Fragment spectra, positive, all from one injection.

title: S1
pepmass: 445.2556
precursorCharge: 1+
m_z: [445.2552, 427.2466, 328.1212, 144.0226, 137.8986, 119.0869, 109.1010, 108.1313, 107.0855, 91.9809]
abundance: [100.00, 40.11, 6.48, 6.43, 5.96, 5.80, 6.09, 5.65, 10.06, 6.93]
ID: Ion formula C24H38NaO6+; adduct and structure open. Retention 292 s.
Peak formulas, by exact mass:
445.2552 precursor
427.2466 C24H36NaO5+ (loss of H2O)
109.1010 C8H13+
107.0855 C8H11+

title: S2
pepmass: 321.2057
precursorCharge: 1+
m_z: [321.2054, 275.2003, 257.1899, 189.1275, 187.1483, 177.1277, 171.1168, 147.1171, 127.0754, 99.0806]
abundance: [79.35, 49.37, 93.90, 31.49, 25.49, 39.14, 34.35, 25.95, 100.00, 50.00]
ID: Likely formula C19H28O4 ([M+H]+, ion C19H29O4+). Retention 282 s.
Peak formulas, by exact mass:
321.2054 precursor
275.2003 C18H27O2+ (loss of CH2O2)
257.1899 C18H25O+ (loss of CH2O2 + H2O)
189.1275 C13H17O+
187.1483 C14H19+
177.1277 C12H17O+
171.1168 C13H15+
147.1171 C11H15+
127.0754 C7H11O2+
99.0806 C6H11O+

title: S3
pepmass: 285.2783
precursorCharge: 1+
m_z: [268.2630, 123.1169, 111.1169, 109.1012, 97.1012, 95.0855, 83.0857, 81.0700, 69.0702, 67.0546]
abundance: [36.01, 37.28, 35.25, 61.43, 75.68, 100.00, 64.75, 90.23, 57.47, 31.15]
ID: Ion formula C18H37O2+; adduct and structure open. Class: Fatty Acyls. Retention 332 s.
Peak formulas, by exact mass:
123.1169 C9H15+
111.1169 C8H15+
109.1012 C8H13+
97.1012 C7H13+
95.0855 C7H11+
83.0857 C6H11+
81.0700 C6H9+
69.0702 C5H9+
67.0546 C5H7+

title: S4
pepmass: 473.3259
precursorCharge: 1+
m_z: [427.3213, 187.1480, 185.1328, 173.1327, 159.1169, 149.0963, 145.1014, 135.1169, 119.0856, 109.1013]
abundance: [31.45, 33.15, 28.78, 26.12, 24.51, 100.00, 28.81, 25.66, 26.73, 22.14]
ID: Level 3: related to the [M+H-H2O]+ ion of Asiatic Acid, CC1CCC2(C(=O)O)CCC3(C)C(=CCC4C5(C)CC(O)C(O)C(C)(CO)C5CCC43C)C2C1C, with +O -CH2 (+1.9793 Da). That gives C29H45O5+. Treat the relationship as a lead only. Retention 301 s.
Peak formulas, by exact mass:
427.3213 C28H43O3+ (loss of CH2O2)
187.1480 C14H19+
173.1327 C13H17+
159.1169 C12H15+
149.0963 C10H13O+
145.1014 C11H13+
135.1169 C10H15+
119.0856 C9H11+
109.1013 C8H13+

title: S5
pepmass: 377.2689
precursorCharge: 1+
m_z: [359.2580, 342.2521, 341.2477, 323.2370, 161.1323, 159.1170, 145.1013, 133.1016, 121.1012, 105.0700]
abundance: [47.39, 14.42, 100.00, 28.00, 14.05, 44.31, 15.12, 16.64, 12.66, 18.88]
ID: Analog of Carda-5,20(22)-dienolide, 3,14-dihydroxy-, (3beta,9xi)- (CC12CCC(O)CC1=CCC1C2CCC2(C)C(C3=CC(=O)OC3)CCC12O); mass difference +4.0313, +H4. Formula C23H36O4, [M+H]+. Reads as four more hydrogens. The formula is firmer than the structure. Retention 258 s.
Peak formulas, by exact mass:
359.2580 C23H35O3+ (loss of H2O)
341.2477 C23H33O2+ (loss of 2 H2O)
323.2370 C23H31O+ (loss of 3 H2O)
161.1323 C12H17+
159.1170 C12H15+
145.1013 C11H13+
133.1016 C10H13+
121.1012 C9H13+
105.0700 C8H9+

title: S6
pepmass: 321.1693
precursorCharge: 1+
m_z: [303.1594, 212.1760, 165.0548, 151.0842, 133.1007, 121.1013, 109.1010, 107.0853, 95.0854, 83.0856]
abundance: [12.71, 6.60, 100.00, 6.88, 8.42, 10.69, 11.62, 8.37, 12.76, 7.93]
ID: Ion formula probably C18H25O5+. Retention 291 s.
Peak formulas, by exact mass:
303.1594 C18H23O4+ (loss of H2O)
165.0548 C9H9O3+
133.1007 C10H13+
121.1013 C9H13+
109.1010 C8H13+
107.0853 C8H11+
95.0854 C7H11+
83.0856 C6H11+

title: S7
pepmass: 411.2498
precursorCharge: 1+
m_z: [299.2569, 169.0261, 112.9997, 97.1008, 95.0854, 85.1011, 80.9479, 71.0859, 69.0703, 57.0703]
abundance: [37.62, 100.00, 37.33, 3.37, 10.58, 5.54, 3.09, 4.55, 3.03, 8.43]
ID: Likely formula C19H39O7P ([M+H]+, ion C19H40O7P+). Class: Glycerophospholipids. Retention 390 s.
Peak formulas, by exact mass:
299.2569 C18H35O3+
169.0261 C4H10O5P+
112.9997 CH6O4P+
95.0854 C7H11+
85.1011 C6H13+
71.0859 C5H11+
57.0703 C4H9+

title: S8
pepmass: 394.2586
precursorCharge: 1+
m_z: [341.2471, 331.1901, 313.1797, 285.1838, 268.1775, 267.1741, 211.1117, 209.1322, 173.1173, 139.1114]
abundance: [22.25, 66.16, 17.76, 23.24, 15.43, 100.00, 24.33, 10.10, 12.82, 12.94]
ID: Ion formula C22H36NO5+; adduct and structure open. Retention 239 s.
Peak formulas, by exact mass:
331.1901 C20H27O4+ (loss of C2H9NO)
313.1797 C20H25O3+ (loss of C2H11NO2)
285.1838 C19H25O2+
267.1741 C19H23O+
211.1117 C15H15O+
209.1322 C16H17+
173.1173 C9H17O3+
139.1114 C9H15O+

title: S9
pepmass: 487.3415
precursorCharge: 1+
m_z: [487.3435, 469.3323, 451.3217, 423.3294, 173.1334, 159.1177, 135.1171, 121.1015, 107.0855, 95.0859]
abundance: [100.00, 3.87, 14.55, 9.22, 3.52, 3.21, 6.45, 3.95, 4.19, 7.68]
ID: Likely formula C30H46O5 ([M+H]+, ion C30H47O5+). Class: Prenol lipids. Retention 339 s.
Peak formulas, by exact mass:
487.3435 precursor
469.3323 C30H45O4+ (loss of H2O)
451.3217 C30H43O3+ (loss of 2 H2O)
173.1334 C13H17+
159.1177 C12H15+
135.1171 C10H15+
121.1015 C9H13+
107.0855 C8H11+
95.0859 C7H11+
Ranked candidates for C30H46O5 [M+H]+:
CC1(C(=O)O)CCC2(C)CCC3(C)C(=CC(=O)C4C5(C)CC(O)C(O)C(C)(C)C5CCC43C)C2C1, p=6%
CC1(C(=O)O)CCC2(C)CCC3(C)C(=CC(=O)C4C5(C)CCC(O)(O)C(C)(C)C5CCC43C)C2C1, p=5%
Glabric acid, CC12CCC3(C)C(=CC(=O)C4C5(C)CCC(O)C(C)(C)C5CCC43C)C1CC(C)(C(=O)O)C(O)C2, p=4%
18alpha-Hydroxyglycyrrhetic acid, CC1(C(=O)O)CCC2(C)CCC3(C)C(=CC(=O)C4C5(C)CCC(O)C(C)(C)C5CCC43C)C2(O)C1, p=3%
CC1(C(=O)O)CCC2(C)CCC3(C)C4CCC5C(=CC(=O)C(O)C5(C)CO)C4(C)CCC3(C)C2C1, p=3%
other, p=79%

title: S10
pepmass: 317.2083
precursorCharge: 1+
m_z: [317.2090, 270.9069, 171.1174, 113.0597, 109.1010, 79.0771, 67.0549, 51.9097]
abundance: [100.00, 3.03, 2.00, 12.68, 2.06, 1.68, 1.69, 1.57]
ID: Ion formula C18H30NaO3+; adduct and structure open. Another ion of the same compound would help confirm this. Retention 387 s.
Peak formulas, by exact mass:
317.2090 precursor
171.1174 C13H15+
113.0597 C6H9O2+
109.1010 C8H13+
67.0549 C5H7+

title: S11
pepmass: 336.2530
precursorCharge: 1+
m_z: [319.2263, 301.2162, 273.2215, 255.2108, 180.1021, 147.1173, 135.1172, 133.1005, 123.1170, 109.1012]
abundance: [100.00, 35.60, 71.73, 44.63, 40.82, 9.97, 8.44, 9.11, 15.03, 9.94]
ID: Ion formula C20H34NO3+; adduct and structure open. Retention 305 s.
Peak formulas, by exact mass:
319.2263 C20H31O3+ (loss of NH3)
301.2162 C20H29O2+ (loss of H2O + NH3)
273.2215 C19H29O+ (loss of CH5NO2)
255.2108 C19H27+ (loss of CH7NO3)
180.1021 C10H14NO2+
147.1173 C11H15+
135.1172 C10H15+
133.1005 C10H13+
123.1170 C9H15+
109.1012 C8H13+

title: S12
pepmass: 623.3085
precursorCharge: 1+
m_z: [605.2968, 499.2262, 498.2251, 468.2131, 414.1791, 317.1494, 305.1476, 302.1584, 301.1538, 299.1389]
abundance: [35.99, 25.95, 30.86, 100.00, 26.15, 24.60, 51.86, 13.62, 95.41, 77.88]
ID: Likely formula C33H42N4O8 ([M+H]+, ion C33H43N4O8+). Class: Tetrapyrroles and derivatives. Retention 280 s.
Peak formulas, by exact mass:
605.2968 C33H41N4O7+ (loss of H2O)
468.2131 C25H30N3O6+
414.1791 C22H26N2O6+•
317.1494 C17H21N2O4+
301.1538 C17H21N2O3+
299.1389 C17H19N2O3+

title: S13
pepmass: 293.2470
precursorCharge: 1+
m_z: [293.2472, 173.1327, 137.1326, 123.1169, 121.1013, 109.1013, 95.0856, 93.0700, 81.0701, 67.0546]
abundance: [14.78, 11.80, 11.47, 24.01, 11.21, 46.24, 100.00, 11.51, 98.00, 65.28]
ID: Ion formula C19H33O2+; adduct and structure open. Retention 327 s.
Peak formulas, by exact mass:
293.2472 precursor
137.1326 C10H17+
123.1169 C9H15+
121.1013 C9H13+
109.1013 C8H13+
95.0856 C7H11+
93.0700 C7H9+
81.0701 C6H9+
67.0546 C5H7+

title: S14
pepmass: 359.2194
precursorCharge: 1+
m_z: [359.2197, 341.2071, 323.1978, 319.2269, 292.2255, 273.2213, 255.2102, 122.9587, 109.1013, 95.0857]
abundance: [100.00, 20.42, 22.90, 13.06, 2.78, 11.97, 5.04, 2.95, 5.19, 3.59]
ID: Likely formula C20H32O4 ([M+Na]+, ion C20H32NaO4+). Retention 304 s.
Peak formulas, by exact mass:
359.2197 precursor
319.2269 C20H31O3+ (loss of HNaO)
273.2213 C19H29O+ (loss of CH3NaO3)
255.2102 C19H27+
109.1013 C8H13+
95.0857 C7H11+
Ranked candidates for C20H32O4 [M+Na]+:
Prostaglandin F2-alpha 1,15-lactone, CCCCCC1C=CC2C(O)CC(O)C2CC=CCCCC(=O)O1, p=14%
CC(C)=CCCC(=CCCC(C)=CCCC(=CCO)CO)C(=O)O, p=7%
CC(C=O)=CCCC(C)=CCCC(=CCCC(=CCO)CO)CO, p=5%
Prostaglandin C1, CCCCCC(O)C=CC1=CCC(=O)C1CCCCCCC(=O)O, p=3%
other, p=71%

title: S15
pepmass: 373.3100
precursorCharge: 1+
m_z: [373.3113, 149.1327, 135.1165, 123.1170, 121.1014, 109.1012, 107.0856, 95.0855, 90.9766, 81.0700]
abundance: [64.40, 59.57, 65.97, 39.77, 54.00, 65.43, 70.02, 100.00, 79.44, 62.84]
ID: Ion formula C25H41O2+; adduct and structure open. Retention 447 s.
Peak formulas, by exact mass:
373.3113 precursor
149.1327 C11H17+
135.1165 C10H15+
123.1170 C9H15+
121.1014 C9H13+
109.1012 C8H13+
107.0856 C8H11+
95.0855 C7H11+
81.0700 C6H9+

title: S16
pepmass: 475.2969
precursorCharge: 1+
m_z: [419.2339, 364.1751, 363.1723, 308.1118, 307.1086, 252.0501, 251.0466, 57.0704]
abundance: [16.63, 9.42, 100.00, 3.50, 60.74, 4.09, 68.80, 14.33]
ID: Likely formula C28H43O4P ([M+H]+, ion C28H44O4P+). Class: Organic phosphoric acids and derivatives. Retention 461 s.
Peak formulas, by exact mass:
419.2339 C24H36O4P+ (loss of C4H8)
363.1723 C20H28O4P+
307.1086 C16H20O4P+
251.0466 C12H12O4P+
57.0704 C4H9+
Ranked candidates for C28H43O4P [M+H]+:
bis(2,4-ditert-butylphenyl) hydrogen phosphate, CC(C)(C)c1ccc(OP(=O)(O)Oc2ccc(C(C)(C)C)cc2C(C)(C)C)c(C(C)(C)C)c1, p=30%
bis(2,6-ditert-butylphenyl) hydrogen phosphate, CC(C)(C)c1cccc(C(C)(C)C)c1OP(=O)(O)Oc1c(C(C)(C)C)cccc1C(C)(C)C, p=7%
CC(C)(C)CC(C)(C)c1ccc(OP(=O)(O)Oc2ccc(C(C)(C)CC(C)(C)C)cc2)cc1, p=4%
bis(3,5-ditert-butylphenyl) hydrogen phosphate, CC(C)(C)c1cc(OP(=O)(O)Oc2cc(C(C)(C)C)cc(C(C)(C)C)c2)cc(C(C)(C)C)c1, p=3%
other, p=56%

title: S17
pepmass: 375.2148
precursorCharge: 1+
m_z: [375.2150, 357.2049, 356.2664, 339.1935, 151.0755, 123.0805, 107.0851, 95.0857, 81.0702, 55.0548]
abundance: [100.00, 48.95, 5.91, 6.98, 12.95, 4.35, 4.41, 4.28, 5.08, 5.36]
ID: Likely formula C20H32O5 ([M+Na]+, ion C20H32NaO5+). Class: Fatty Acyls. Retention 254 s.
Peak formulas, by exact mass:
375.2150 precursor
357.2049 C20H30NaO4+ (loss of H2O)
151.0755 C9H11O2+
123.0805 C8H11O+
107.0851 C8H11+
95.0857 C7H11+
81.0702 C6H9+
55.0548 C4H7+
Ranked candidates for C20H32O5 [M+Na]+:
Prostaglandin E2, CCCCCC(O)C=CC1C(O)CC(=O)C1CC=CCCCC(=O)O, p=42%
PGI2, CCCCCC(O)C=CC1C(O)CC2OC(=CCCCC(=O)O)CC21, p=22%
Prostaglandin H2, CCCCCC(O)C=CC1C2CC(OO2)C1CC=CCCCC(=O)O, p=7%
Thromboxane A2, CCCCCC(O)C=CC1OC2CC(O2)C1CC=CCCCC(=O)O, p=6%
CCCCCC=CCC(O)C=CC1C(=O)CC(O)C1CCCC(=O)O, p=3%
other, p=20%

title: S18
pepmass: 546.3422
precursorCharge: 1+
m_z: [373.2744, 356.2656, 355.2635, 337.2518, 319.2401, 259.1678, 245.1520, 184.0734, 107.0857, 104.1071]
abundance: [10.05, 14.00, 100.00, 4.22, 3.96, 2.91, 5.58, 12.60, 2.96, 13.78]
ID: No annotation. Retention 364 s.

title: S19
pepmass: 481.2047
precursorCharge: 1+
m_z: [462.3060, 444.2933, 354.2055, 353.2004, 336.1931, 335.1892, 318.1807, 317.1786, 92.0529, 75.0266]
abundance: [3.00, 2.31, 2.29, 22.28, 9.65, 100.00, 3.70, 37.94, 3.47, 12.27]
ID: Unassigned. Retention 290 s.

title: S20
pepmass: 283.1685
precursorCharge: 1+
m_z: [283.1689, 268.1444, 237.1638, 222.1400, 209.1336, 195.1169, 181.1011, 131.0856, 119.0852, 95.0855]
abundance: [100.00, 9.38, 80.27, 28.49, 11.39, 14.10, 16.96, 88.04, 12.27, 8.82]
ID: Ion formula C19H23O2+; adduct and structure open. Retention 261 s.
Peak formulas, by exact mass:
283.1689 precursor
237.1638 C18H21+ (loss of CH2O2)
222.1400 C17H18+•
195.1169 C15H15+ (loss of C4H8O2)
181.1011 C14H13+
131.0856 C10H11+
119.0852 C9H11+
95.0855 C7H11+

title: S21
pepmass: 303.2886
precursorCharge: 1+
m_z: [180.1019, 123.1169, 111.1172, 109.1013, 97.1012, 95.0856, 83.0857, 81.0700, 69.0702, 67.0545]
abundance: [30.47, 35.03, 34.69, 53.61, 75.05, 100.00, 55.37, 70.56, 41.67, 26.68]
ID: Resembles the [M+H-H2O]+ spectrum of 9,10-Dihydroxystearic acid (CCCCCCCCC(O)C(O)CCCCCCCC(=O)O, m/z 299.2581); the precursor differs by +H4. Ion formula C18H39O3+. Suggests four more hydrogens. The scaffold is a hypothesis. Retention 332 s.
Peak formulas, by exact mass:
123.1169 C9H15+
111.1172 C8H15+
109.1013 C8H13+
97.1012 C7H13+
95.0856 C7H11+
83.0857 C6H11+
81.0700 C6H9+
69.0702 C5H9+
67.0545 C5H7+

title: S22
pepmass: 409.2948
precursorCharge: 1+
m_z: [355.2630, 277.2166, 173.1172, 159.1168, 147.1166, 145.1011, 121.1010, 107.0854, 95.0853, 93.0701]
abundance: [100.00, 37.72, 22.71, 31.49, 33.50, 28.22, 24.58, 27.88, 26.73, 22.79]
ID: Likely formula C24H40O5 ([M+H]+, ion C24H41O5+). Class: Steroids and steroid derivatives. Retention 245 s.
Peak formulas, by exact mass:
355.2630 C24H35O2+ (loss of 3 H2O)
277.2166 C18H29O2+
173.1172 C9H17O3+
159.1168 C12H15+
147.1166 C11H15+
145.1011 C11H13+
121.1010 C9H13+
107.0854 C8H11+
95.0853 C7H11+
93.0701 C7H9+

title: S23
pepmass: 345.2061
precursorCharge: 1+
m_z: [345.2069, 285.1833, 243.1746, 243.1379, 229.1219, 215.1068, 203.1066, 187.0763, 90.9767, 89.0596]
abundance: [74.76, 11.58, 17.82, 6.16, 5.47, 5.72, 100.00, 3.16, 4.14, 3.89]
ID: Likely formula C21H28O4 ([M+H]+, ion C21H29O4+). Class: Prenol lipids. Retention 342 s.
Peak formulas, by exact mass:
345.2069 precursor
243.1746 C17H23O+
243.1379 C16H19O2+
229.1219 C15H17O2+
215.1068 C14H15O2+
203.1066 C13H15O2+
Ranked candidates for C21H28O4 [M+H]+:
COC(=O)C1(C)CCCC2(C)c3cc(O)c(C(C)C)cc3C(=O)CC12, p=13%
COC(=O)C1(C)CCCC2(C)c3cc(OC)c(C(C)=O)cc3CCC12, p=10%
COC(=O)C1(C)CCCC2(C)c3ccc(C(C)C)cc3OC(=O)CC12, p=5%
other, p=72%

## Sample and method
Source: Mus musculus
MS platform: Q Exactive
Preparation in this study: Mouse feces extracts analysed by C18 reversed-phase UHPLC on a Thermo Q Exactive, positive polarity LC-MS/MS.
Material: feces
Medium: high-fat diet
Genotype: Fpr1 knockout
Dataset: SEED - Fpr1
Accession: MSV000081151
